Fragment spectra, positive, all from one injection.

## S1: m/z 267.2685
- 267.2677;359 <precursor>
- 244.9402;262
- 155.0017;258
- 111.1161;395 <C8H15+>
- 109.1022;999 <C8H13+>
- 97.0996;512 <C7H13+>
- 95.0841;463 <C7H11+>
- 85.1049;536
- 82.9376;246
- 81.0680;322 <C6H9+>
ID: Composition C18H35O+; not identified further. Estimated probability 0.91. Eluted at 6.5 min.

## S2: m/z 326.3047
- 303.2812;86
- 286.2809;173
- 285.2786;999 <C18H37O2+>
- 285.2173;57
- 267.2717;566
- 267.2372;87
- 127.1482;58 <C9H19+>
- 114.1446;56
- 111.1157;99 <C8H15+>
- 85.1005;61 <C6H13+>
ID: Composition C20H40NO2+; not identified further. Estimated probability 0.93. Eluted at 6.6 min.

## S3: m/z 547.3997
- 471.2517;25
- 435.2758;43 <C25H39O6+>
- 358.1633;27
- 323.1483;238 <C17H23O6+>
- 307.1419;35
- 306.1444;126
- 305.1396;999 <C17H21O5+>
- 194.0215;28
- 193.0139;327 <C9H5O5+>
- 113.1318;94 <C8H17+>
ID: Formula C33H54O6, ion [M+H]+. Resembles Tris(2-ethylhexyl)trimellitate (CCCCC(CC)COC(=O)c1ccc(C(=O)OCC(CC)CCCC)c(C(=O)OCC(CC)CCCC)c1) but not peak for peak; possibly an isomer. Belongs to Benzene and substituted derivatives. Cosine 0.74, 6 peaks. Eluted at 9.9 min.

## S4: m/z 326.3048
- 303.2884;100
- 286.2825;207
- 285.2785;999 <C18H37O2+>
- 268.2616;76 <C17H34NO+>
- 267.2668;253 <C18H35O+>
- 137.1219;67
- 125.1171;61
- 121.0984;97
- 109.0910;55
- 95.0821;89
ID: Composition C20H40NO2+; not identified further. Estimated probability 0.95. Eluted at 5.6 min.

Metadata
Instrument: maXis
Run type: blank
Title: Staphylococcus healthy skin isolates
MassIVE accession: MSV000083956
